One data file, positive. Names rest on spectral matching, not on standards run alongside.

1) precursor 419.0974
vs [>50%] | 287.055 [C15H11O6+]
m [4-15%] | 153.018 [C7H5O4+]
w [<4%] | 121.029 [C7H5O2+]; 165.018 [C8H5O4+]; 288.058
Assignment: C20H18O10, seen as [M+H]+. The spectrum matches Kaempferol-3-O-arabinoside, O=c1c(OC2OCC(O)C(O)C2O)c(-c2ccc(O)cc2)oc2cc(O)cc(O)c12 (MSI level 2). Alternative with the same formula: Juglanin (O=c1c(OC2OC(CO)C(O)C2O)c(-c2ccc(O)cc2)oc2cc(O)cc(O)c12). Compound class: Flavonoids. CE 27.5.

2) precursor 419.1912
vs [>50%] | 93.070 [C7H9+]; 95.086 [C7H11+]; 107.086 [C8H11+]; 135.117 [C10H15+]; 171.138 [C10H19O2+]
s [15-50%] | 69.034 [C4H5O+]; 69.071 [C5H9+]; 81.071 [C6H9+]; 85.029 [C4H5O2+]; 87.008 [C3H3O3+]; 97.029 [C5H5O2+]; 127.039 [C6H7O3+]; 153.127 [C10H17O+]
m [4-15%] | 53.039 [C4H5+]; 55.019 [C3H3O+]; 55.055 [C4H7+]; 57.034 [C3H5O+]; 67.055 [C5H7+]; 71.050 [C4H7O+]; 79.055 [C6H7+]; 81.034 [C5H5O+]; 83.050 [C5H7O+]; 83.086 [C6H11+]; 91.055 [C7H7+]; 97.065 [C6H9O+]; 105.019 [C3H5O4+]; 105.070 [C8H9+]; 109.029 [C6H5O2+]; 109.102 [C8H13+]; 123.117 [C9H15+]; 145.050 [C6H9O4+]; 151.112 [C10H15O+]; 167.070 [C9H11O3+]; 193.158 [C13H21O+]; 221.154 [C14H21O2+]; 231.049
Assignment: Likely formula C19H30O10 ([M+H]+, ion C19H31O10+). Confidence 0.76. CE 27.5.

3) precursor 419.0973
vs [>50%] | 287.055 [C15H11O6+]
w [<4%] | 121.029 [C7H5O2+]; 153.018 [C7H5O4+]; 165.018 [C8H5O4+]; 288.058
Assignment: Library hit: Kaempferol-3-O-arabinoside; C20H18O10; [M+H]+; O=c1c(OC2OCC(O)C(O)C2O)c(-c2ccc(O)cc2)oc2cc(O)cc(O)c12. Could also be Juglanin (O=c1c(OC2OC(CO)C(O)C2O)c(-c2ccc(O)cc2)oc2cc(O)cc(O)c12). Class: Phenylpropanoids and polyketides / Flavonoids. CE 27.5.

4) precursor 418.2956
vs [>50%] | 95.086 [C7H11+]; 301.216 [C20H29O2+]
s [15-50%] | 55.055 [C4H7+]; 81.071 [C6H9+]; 93.071 [C7H9+]; 107.086 [C8H11+]; 109.102 [C8H13+]; 119.086 [C9H11+]; 121.101 [C9H13+]; 133.101 [C10H13+]; 135.117 [C10H15+]
m [4-15%] | 67.055 [C5H7+]; 69.071 [C5H9+]; 69.975; 69.979; 79.055 [C6H7+]; 83.050 [C5H7O+]; 83.086 [C6H11+]; 91.055 [C7H7+]; 105.070 [C8H9+]; 111.045 [C6H7O2+]; 120.089; 123.117 [C9H15+]; 145.102 [C11H13+]; 147.117 [C11H15+]; 149.133 [C11H17+]; 157.101 [C12H13+]; 159.117 [C12H15+]; 187.112 [C13H15O+]; 205.123 [C13H17O2+]; 231.139 [C15H19O2+]; 245.155 [C16H21O2+]; 255.211 [C19H27+]; 283.206 [C20H27O+]; 300.204; 318.215
Assignment: Likely formula C25H36O4 ([M+NH4]+, ion C25H40NO4+). Class: Prenol lipids. Confidence 0.99. CE 27.5.
Structure candidates for C25H36O4 [M+NH4]+, most likely first: Solidagolactone II, CC=C(C)C(=O)OC1CC(C)C(C)(CCC2=CC(=O)OC2)C2CCC=C(C)C12C: 0.16; other: 0.84

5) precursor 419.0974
vs [>50%] | 287.055 [C15H11O6+]
m [4-15%] | 69.034 [C4H5O+]; 85.029 [C4H5O2+]; 97.029 [C5H5O2+]; 121.029 [C7H5O2+]; 329.066 [C17H13O7+ loss of C3H6O3]
w [<4%] | 57.034; 87.045; 115.039; 127.039; 153.018; 288.058; 299.055
Assignment: The ion is C20H19O10+. Class: Flavonoids. Confidence 1.00. CE 27.5.

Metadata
Study organism: Solidago canadensis
MS platform: Q Exactive
Project: Reference metabolome of Solidago canadensis, several tissues, redundant spectra removed
